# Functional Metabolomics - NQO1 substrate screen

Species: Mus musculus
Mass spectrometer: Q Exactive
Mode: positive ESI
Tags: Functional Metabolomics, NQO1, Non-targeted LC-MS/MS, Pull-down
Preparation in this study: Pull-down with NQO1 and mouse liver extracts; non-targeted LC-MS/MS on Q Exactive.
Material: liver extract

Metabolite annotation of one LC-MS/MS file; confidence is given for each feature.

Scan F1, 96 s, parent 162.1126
strong (>30%): 162.113 [C7H16NO3+ precursor]
medium (5-30%): 60.081 [C3H10N+ (loss of C4H6O3)] 84.045 [C4H6NO+ (loss of C3H10O2)] 102.091 [C5H12NO+ (loss of C2H4O2)] 103.039 [C4H7O3+ (loss of C3H9N)] 116.071 [C5H10NO2+ (loss of C2H6O)] 130.050
weak (<5%): 84.960 85.029 [C4H5O2+ (loss of C3H11NO)] 145.050
Interpretation: The ion is C7H16NO3+.

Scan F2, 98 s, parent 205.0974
strong (>30%): 146.060 [C9H8NO+ (loss of C2H5NO)] 188.071 [C11H10NO2+ (loss of NH3)]
medium (5-30%): 118.065 [C8H8N+ (loss of C3H5NO2)] 144.081 [C10H10N+ (loss of CH3NO2)] 159.092 [C10H11N2+ (loss of CH2O2)]
weak (<5%): 128.951 132.081 [C9H10N+ (loss of C2H3NO2)] 163.940 170.060 [C11H8NO+ (loss of H2O + NH3)] 177.999
Interpretation: Putatively Tryptophan (C11H12N2O2, [M+H]+): c1cccc2c(CC(N)C(=O)O)c[nH]c12 The isomer O=C(O)CNCc1c[nH]c2ccccc12 fits about as well.

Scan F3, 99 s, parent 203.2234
strong (>30%): 112.112 129.139 [C7H17N2+ from *CCCCNCCCN]
medium (5-30%): 84.081 [C5H10N+ (loss of C5H17N3)] 203.223 [C10H27N4+ precursor]
weak (<5%): 58.066 [C3H8N+ (loss of C7H19N3)] 72.081 [C4H10N+ (loss of C6H17N3)]
Interpretation: [M+H]+ of Spermine (C10H26N4); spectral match. NCCCNCCCCNCCCN

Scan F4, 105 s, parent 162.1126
strong (>30%): 162.113 [C7H16NO3+ precursor]
medium (5-30%): 60.081 [C3H10N+ (loss of C4H6O3)] 84.045 [C4H6NO+ (loss of C3H10O2)] 84.960 102.091 [C5H12NO+ (loss of C2H4O2)] 103.039 [C4H7O3+ (loss of C3H9N)] 116.071 [C5H10NO2+ (loss of C2H6O)] 130.050
weak (<5%): 85.029 [C4H5O2+ (loss of C3H11NO)] 145.050
Interpretation: The ion is C7H16NO3+. Likely class: Organonitrogen compounds.

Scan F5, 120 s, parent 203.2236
strong (>30%): 112.112 129.139 [C7H17N2+ from *CCCCNCCCN]
medium (5-30%): 84.081 [C5H10N+ (loss of C5H17N3)] 203.223 [C10H27N4+ precursor]
weak (<5%): 58.066 [C3H8N+ (loss of C7H19N3)] 72.081 [C4H10N+ (loss of C6H17N3)]
Interpretation: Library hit: Spermine; C10H26N4; [M+H]+; NCCCNCCCCNCCCN.

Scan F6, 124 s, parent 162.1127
strong (>30%): 162.113 [C7H16NO3+ precursor]
medium (5-30%): 60.081 [C3H10N+ (loss of C4H6O3)] 84.045 [C4H6NO+ (loss of C3H10O2)] 84.960 102.092 [C5H12NO+ (loss of C2H4O2)] 103.039 [C4H7O3+ (loss of C3H9N)] 116.071 [C5H10NO2+ (loss of C2H6O)] 130.050
weak (<5%): 85.029 [C4H5O2+ (loss of C3H11NO)] 143.997
Interpretation: The ion is C7H16NO3+.

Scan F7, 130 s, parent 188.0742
strong (>30%): 84.081 [C5H10N+ (loss of C3H4O2S)] 142.069 [C7H12NS+ (loss of CH2O2)] 188.074 [C8H14NO2S+ precursor]
medium (5-30%): 57.070 [C4H9+ (loss of C4H5NO2S)] 58.996 [C2H3S+ (loss of C6H11NO2)] 86.006 [C3H4NS+ (loss of C5H10O2)] 86.990 [C3H3OS+ (loss of C5H11NO)] 105.001 [C3H5O2S+ (loss of C5H9N)] 164.984 165.006
Interpretation: The ion is C8H14NO2S+.

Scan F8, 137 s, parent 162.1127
strong (>30%): 162.113 [C7H16NO3+ precursor]
medium (5-30%): 60.081 [C3H10N+ (loss of C4H6O3)] 84.045 [C4H6NO+ (loss of C3H10O2)] 84.960 85.029 [C4H5O2+ (loss of C3H11NO)] 102.091 [C5H12NO+ (loss of C2H4O2)] 103.039 [C4H7O3+ (loss of C3H9N)] 116.071 [C5H10NO2+ (loss of C2H6O)] 130.050
weak (<5%): 125.986
Interpretation: The ion is C7H16NO3+.

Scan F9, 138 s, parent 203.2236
strong (>30%): 112.112 129.139 [C7H17N2+ from *CCCCNCCCN]
medium (5-30%): 84.081 [C5H10N+ (loss of C5H17N3)] 203.224 [C10H27N4+ precursor]
weak (<5%): 58.066 [C3H8N+ (loss of C7H19N3)] 72.081 [C4H10N+ (loss of C6H17N3)]
Interpretation: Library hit: Spermine; C10H26N4; [M+H]+; N(CCCN)CCCCNCCCN.

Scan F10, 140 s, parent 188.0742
strong (>30%): 84.081 [C5H10N+ (loss of C3H4O2S)] 142.069 [C7H12NS+ (loss of CH2O2)] 188.074 [C8H14NO2S+ precursor]
medium (5-30%): 57.070 [C4H9+ (loss of C4H5NO2S)] 58.996 [C2H3S+ (loss of C6H11NO2)] 86.006 [C3H4NS+ (loss of C5H10O2)] 86.990 [C3H3OS+ (loss of C5H11NO)] 105.001 [C3H5O2S+ (loss of C5H9N)] 164.985
weak (<5%): 113.964
Interpretation: Likely formula C8H13NO2S ([M+H]+, ion C8H14NO2S+).
Possible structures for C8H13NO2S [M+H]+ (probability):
  0.34 2-butan-2-yl-4,5-dihydro-1,3-thiazole-4-carboxylic acid, CCC(C)C1=NC(C(=O)O)CS1
  0.11 CCCCC1=NC(C(=O)O)CS1 (in silico)
  0.55 not listed

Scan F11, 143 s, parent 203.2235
strong (>30%): 112.112 129.139 [C7H17N2+ from *CCCCNCCCN]
medium (5-30%): 84.081 [C5H10N+ (loss of C5H17N3)] 203.223 [C10H27N4+ precursor]
weak (<5%): 58.066 [C3H8N+ (loss of C7H19N3)] 72.081 [C4H10N+ (loss of C6H17N3)]
Interpretation: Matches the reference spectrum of Spermine. Formula C10H26N4, ion [M+H]+, structure NCCCNCCCCNCCCN.

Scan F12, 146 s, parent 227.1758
strong (>30%): 100.112 [C6H14N+ (loss of C6H9NO2)] 227.176 [C12H23N2O2+ precursor]
medium (5-30%): 209.165 [C12H21N2O+ (loss of H2O)]
weak (<5%): 55.055 83.086 90.977
Interpretation: The ion is C12H23N2O2+.

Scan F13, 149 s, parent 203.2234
strong (>30%): 112.112 129.139 [C7H17N2+ from *CCCCNCCCN]
medium (5-30%): 84.081 [C5H10N+ (loss of C5H17N3)] 203.223 [C10H27N4+ precursor]
weak (<5%): 58.066 [C3H8N+ (loss of C7H19N3)] 72.081 [C4H10N+ (loss of C6H17N3)]
Interpretation: [M+H]+ of Spermine (C10H26N4); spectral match. NCCCNCCCCNCCCN

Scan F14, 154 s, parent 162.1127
strong (>30%): 162.113 [C7H16NO3+ precursor]
medium (5-30%): 60.081 [C3H10N+ (loss of C4H6O3)] 84.045 [C4H6NO+ (loss of C3H10O2)] 84.960 102.091 [C5H12NO+ (loss of C2H4O2)] 103.039 [C4H7O3+ (loss of C3H9N)] 116.071 [C5H10NO2+ (loss of C2H6O)]
weak (<5%): 85.029 [C4H5O2+ (loss of C3H11NO)] 125.987 130.050
Interpretation: The ion is C7H16NO3+.

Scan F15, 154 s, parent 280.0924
strong (>30%): 104.107 [C5H14NO+ (loss of C3H6NaO5P)] 221.019 [C5H11NaO6P+ (loss of C3H9N)] 280.092 [C8H20NNaO6P+ precursor]
medium (5-30%): 86.097 [C5H12N+ (loss of C3H8NaO6P)]
weak (<5%): 79.022 99.980 138.090 219.799 220.997 262.093
Interpretation: Glycero-3-phosphocholine, C[N+](C)(C)CCOP(=O)([O-])OCC(O)CO or a close isomer (C8H20NO6P, [M+Na]+).
Possible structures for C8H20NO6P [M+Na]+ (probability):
  0.49 Glycero-3-phosphocholine, C[N+](C)(C)CCOP(=O)([O-])OCC(O)CO
  0.51 not listed

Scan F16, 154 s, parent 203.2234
strong (>30%): 112.112 129.139 [C7H17N2+ from *CCCCNCCCN]
medium (5-30%): 84.081 [C5H10N+ (loss of C5H17N3)] 203.223 [C10H27N4+ precursor]
weak (<5%): 58.066 [C3H8N+ (loss of C7H19N3)] 72.081 [C4H10N+ (loss of C6H17N3)]
Interpretation: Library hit: Spermine; C10H26N4; [M+H]+; NCCCNCCCCNCCCN.

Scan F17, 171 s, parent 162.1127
strong (>30%): 162.113 [C7H16NO3+ precursor]
medium (5-30%): 60.081 [C3H10N+ (loss of C4H6O3)] 84.045 [C4H6NO+ (loss of C3H10O2)] 84.960 103.039 [C4H7O3+ (loss of C3H9N)] 116.071 [C5H10NO2+ (loss of C2H6O)]
weak (<5%): 85.029 [C4H5O2+ (loss of C3H11NO)] 86.004 102.092 [C5H12NO+ (loss of C2H4O2)] 130.050
Interpretation: The ion is C7H16NO3+.

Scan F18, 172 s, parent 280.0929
strong (>30%): 104.107 [C5H14NO+ (loss of C3H6NaO5P)] 221.019 [C5H11NaO6P+ (loss of C3H9N)] 280.092 [C8H20NNaO6P+ precursor]
medium (5-30%): 86.097 [C5H12N+ (loss of C3H8NaO6P)]
Interpretation: Glycero-3-phosphocholine, C[N+](C)(C)CCOP(=O)([O-])OCC(O)CO or a close isomer (C8H20NO6P, [M+Na]+).
Possible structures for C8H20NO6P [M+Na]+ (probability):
  0.49 Glycero-3-phosphocholine, C[N+](C)(C)CCOP(=O)([O-])OCC(O)CO
  0.51 not listed

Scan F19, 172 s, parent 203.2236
strong (>30%): 112.112 129.139 [C7H17N2+ from *CCCCNCCCN]
medium (5-30%): 203.223 [C10H27N4+ precursor]
weak (<5%): 58.066 [C3H8N+ (loss of C7H19N3)] 72.081 [C4H10N+ (loss of C6H17N3)] 84.081 [C5H10N+ (loss of C5H17N3)]
Interpretation: Neutral formula C10H26N4 ([M+H]+); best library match Spermine, SMILES NCCCNCCCCNCCCN.

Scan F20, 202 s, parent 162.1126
strong (>30%): 162.113 [C7H16NO3+ precursor]
medium (5-30%): 60.081 [C3H10N+ (loss of C4H6O3)] 84.045 [C4H6NO+ (loss of C3H10O2)] 84.960 102.091 [C5H12NO+ (loss of C2H4O2)] 103.039 [C4H7O3+ (loss of C3H9N)] 116.071 [C5H10NO2+ (loss of C2H6O)]
weak (<5%): 76.999 85.029 [C4H5O2+ (loss of C3H11NO)] 130.050
Interpretation: The ion is C7H16NO3+.

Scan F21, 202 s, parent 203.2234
strong (>30%): 112.112 129.139 [C7H17N2+ from *CCCCNCCCN]
medium (5-30%): 84.081 [C5H10N+ (loss of C5H17N3)] 203.223 [C10H27N4+ precursor]
weak (<5%): 58.066 [C3H8N+ (loss of C7H19N3)] 72.081 [C4H10N+ (loss of C6H17N3)]
Interpretation: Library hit: Spermine; C10H26N4; [M+H]+; C(CCN)NCCCCNCCCN.

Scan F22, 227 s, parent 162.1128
strong (>30%): 162.113 [C7H16NO3+ precursor]
medium (5-30%): 60.081 [C3H10N+ (loss of C4H6O3)] 84.045 [C4H6NO+ (loss of C3H10O2)] 84.960 86.004 102.091 [C5H12NO+ (loss of C2H4O2)] 103.039 [C4H7O3+ (loss of C3H9N)] 116.071 [C5H10NO2+ (loss of C2H6O)]
weak (<5%): 76.999 85.029 [C4H5O2+ (loss of C3H11NO)]
Interpretation: The ion is C7H16NO3+.

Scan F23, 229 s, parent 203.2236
strong (>30%): 112.112 129.139 [C7H17N2+ from *CCCCNCCCN]
medium (5-30%): 84.081 [C5H10N+ (loss of C5H17N3)] 203.223 [C10H27N4+ precursor]
weak (<5%): 58.066 [C3H8N+ (loss of C7H19N3)] 72.081 [C4H10N+ (loss of C6H17N3)]
Interpretation: [M+H]+, C10H26N4, C(N)CCNCCCCNCCCN, Spermine [level 2]

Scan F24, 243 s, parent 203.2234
strong (>30%): 112.112 129.139 [C7H17N2+ from *CCCCNCCCN]
medium (5-30%): 84.081 [C5H10N+ (loss of C5H17N3)] 203.223 [C10H27N4+ precursor]
weak (<5%): 58.066 [C3H8N+ (loss of C7H19N3)] 72.081 [C4H10N+ (loss of C6H17N3)]
Interpretation: Level 2: Spermine | C10H26N4 | [M+H]+ | C(CN)CNCCCCNCCCN

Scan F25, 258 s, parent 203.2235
strong (>30%): 112.112 129.139 [C7H17N2+ from *CCCCNCCCN]
medium (5-30%): 84.081 [C5H10N+ (loss of C5H17N3)] 107.086 203.223 [C10H27N4+ precursor]
weak (<5%): 58.066 [C3H8N+ (loss of C7H19N3)] 93.070 121.101 149.096 167.107
Interpretation: Neutral formula C10H26N4 ([M+H]+); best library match Spermine, SMILES NCCCNCCCCNCCCN.

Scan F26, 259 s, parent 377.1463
strong (>30%): 243.088 [C12H11N4O2+ from *n1c2nc(=O)nc(O)c-2nc2cc(C)c(C)cc21] 377.146 [C17H21N4O6+ precursor]
medium (5-30%): 69.034 [C4H5O+] 81.034 [C5H5O+] 99.044 [C5H7O2+] 172.087 [C10H10N3+] 216.076 [C11H10N3O2+ (loss of C6H11NO4)] 359.135 [C17H19N4O5+ (loss of H2O)]
weak (<5%): 57.034 [C3H5O+] 200.082 [C11H10N3O+ (loss of C6H11NO5)]
Interpretation: Riboflavin, C17H20N4O6, [M+H]+, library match (level 2). SMILES Cc1cc2nc3c(O)nc(=O)nc-3n(CC(O)C(O)C(O)CO)c2cc1C

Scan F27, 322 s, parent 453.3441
strong (>30%): 100.112 [C6H14N+] 209.165 [C12H21N2O+] 210.149 [C12H20NO2+] 435.332 [C24H43N4O3+ (loss of H2O)] 453.344 [C24H45N4O4+ precursor]
medium (5-30%): 139.087 [C7H11N2O+] 182.155 [C11H20NO+] 226.192 [C12H24N3O+] 326.282 336.229 [C18H30N3O3+ (loss of C6H15NO)]
Interpretation: The ion is C24H45N4O4+. Likely class: Lactams.

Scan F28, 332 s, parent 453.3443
strong (>30%): 100.112 [C6H14N+] 209.165 [C12H21N2O+] 210.149 [C12H20NO2+] 435.333 [C24H43N4O3+ (loss of H2O)] 453.345 [C24H45N4O4+ precursor]
medium (5-30%): 182.154 [C11H20NO+] 226.192 [C12H24N3O+] 326.281 [C18H36N3O2+ (loss of C6H9NO2)] 336.230 [C18H30N3O3+ (loss of C6H15NO)]
weak (<5%): 136.062 [C4H10NO4+]
Interpretation: The ion is C24H45N4O4+.

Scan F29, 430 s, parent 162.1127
strong (>30%): 162.113 [C7H16NO3+ precursor]
medium (5-30%): 60.081 [C3H10N+ (loss of C4H6O3)] 84.045 [C4H6NO+ (loss of C3H10O2)] 86.004 103.039 [C4H7O3+ (loss of C3H9N)] 116.071 [C5H10NO2+ (loss of C2H6O)]
weak (<5%): 76.999 85.029 [C4H5O2+ (loss of C3H11NO)] 102.091 [C5H12NO+ (loss of C2H4O2)] 130.050
Interpretation: The ion is C7H16NO3+.

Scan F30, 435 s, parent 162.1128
strong (>30%): 162.113 [C7H16NO3+ precursor]
medium (5-30%): 60.081 [C3H10N+ (loss of C4H6O3)] 76.999 84.045 [C4H6NO+ (loss of C3H10O2)] 86.004 98.013 102.091 [C5H12NO+ (loss of C2H4O2)] 103.039 [C4H7O3+ (loss of C3H9N)] 109.020 116.071 [C5H10NO2+ (loss of C2H6O)]
Interpretation: The ion is C7H16NO3+.

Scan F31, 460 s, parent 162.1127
strong (>30%): 162.113 [C7H16NO3+ precursor]
medium (5-30%): 60.081 [C3H10N+ (loss of C4H6O3)] 76.999 84.045 [C4H6NO+ (loss of C3H10O2)] 86.004 98.013 103.039 [C4H7O3+ (loss of C3H9N)] 109.020 116.071 [C5H10NO2+ (loss of C2H6O)]
weak (<5%): 102.092 [C5H12NO+ (loss of C2H4O2)]
Interpretation: The ion is C7H16NO3+.

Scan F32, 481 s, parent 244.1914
strong (>30%): 226.181 [C13H24NO2+ (loss of H2O)]
medium (5-30%): 81.070 [C6H9+ (loss of C7H17NO3)] 83.086 [C6H11+ (loss of C7H15NO3)] 95.086 [C7H11+ (loss of C6H15NO3)] 121.101 [C9H13+ (loss of C4H13NO3)] 163.148 [C12H19+ (loss of CH7NO3)] 180.175 [C12H22N+ (loss of CH2O2 + H2O)] 181.159 [C12H21O+ (loss of CH5NO2)] 198.186 [C12H24NO+ (loss of CH2O2)] 208.170 [C13H22NO+ (loss of 2 H2O)]
Interpretation: Likely formula C13H25NO3 ([M+H]+, ion C13H26NO3+).
Possible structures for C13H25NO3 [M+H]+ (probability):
  0.21 13-amino-13-oxotridecanoic acid, NC(=O)CCCCCCCCCCCC(=O)O (in silico)
  0.79 not listed

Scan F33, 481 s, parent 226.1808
strong (>30%): 163.149 [C12H19+ (loss of CH5NO2)] 180.175 [C12H22N+ (loss of CH2O2)] 226.180 [C13H24NO2+ precursor]
medium (5-30%): 81.070 [C6H9+ (loss of C7H15NO2)] 83.086 [C6H11+ (loss of C7H13NO2)] 84.960 95.086 [C7H11+ (loss of C6H13NO2)] 143.997 161.970 208.170 [C13H22NO+ (loss of H2O)]
Interpretation: The ion is C13H24NO2+.
Possible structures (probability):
  0.07 13-amino-13-oxotridecanoic acid, NC(=O)CCCCCCCCCCCC(=O)O as [M+H-H2O]+ (in silico)
  0.04 12-cyanododecanoic acid, N#CCCCCCCCCCCCC(=O)O as [M+H]+
  0.89 not listed

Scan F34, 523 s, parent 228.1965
strong (>30%): 81.070 [C6H9+ (loss of C7H17NO2)] 83.086 [C6H11+ (loss of C7H15NO2)] 95.086 [C7H11+ (loss of C6H15NO2)] 97.101 [C7H13+ (loss of C6H13NO2)] 109.101 [C8H13+ (loss of C5H13NO2)] 163.941 175.148 [C13H19+ (loss of 2 H2O + NH3)] 193.159 [C13H21O+ (loss of H2O + NH3)]
medium (5-30%): 67.055 [C5H7+ (loss of C8H19NO2)] 128.951
Interpretation: The ion is C13H26NO2+.

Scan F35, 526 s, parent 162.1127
strong (>30%): 162.113 [C7H16NO3+ precursor]
medium (5-30%): 60.081 [C3H10N+ (loss of C4H6O3)] 76.999 84.045 [C4H6NO+ (loss of C3H10O2)] 86.004 98.014 103.039 [C4H7O3+ (loss of C3H9N)] 109.020 116.071 [C5H10NO2+ (loss of C2H6O)]
weak (<5%): 102.091 [C5H12NO+ (loss of C2H4O2)]
Interpretation: The ion is C7H16NO3+.

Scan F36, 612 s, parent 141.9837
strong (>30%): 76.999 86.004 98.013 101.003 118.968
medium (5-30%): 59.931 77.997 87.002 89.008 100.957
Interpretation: Unassigned.

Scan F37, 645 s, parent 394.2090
strong (>30%): 69.070 [C5H9+] 74.006 [C2H4NS+] 83.086 [C6H11+] 97.101 [C7H13+] 111.117 [C8H15+] 120.012 [C3H6NO2S+] 120.978 [C3H5OS2+] 394.209 [C18H36NO4S2+ precursor]
medium (5-30%): 118.962 [C3H3OS2+] 162.005 [C5H8NOS2+]
Interpretation: Likely formula C18H35NO4S2 ([M+H]+, ion C18H36NO4S2+).
Possible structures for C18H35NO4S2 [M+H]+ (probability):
  0.20 CCCCCCCCCCCCOC(=O)CCSSCC(N)C(=O)O (in silico)
  0.80 not listed

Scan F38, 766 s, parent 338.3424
strong (>30%): 57.070 [C4H9+] 69.070 [C5H9+] 71.086 [C5H11+] 81.070 [C6H9+] 83.086 [C6H11+] 95.086 [C7H11+] 97.101 [C7H13+] 135.117 [C10H15+] 321.316 [C22H41O+ (loss of NH3)] 338.342 [C22H44NO+ precursor]
Interpretation: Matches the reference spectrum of FA 22:1 amide: C22H43NO, ion [M+H]+. The chain is known only by its carbons and double bonds.
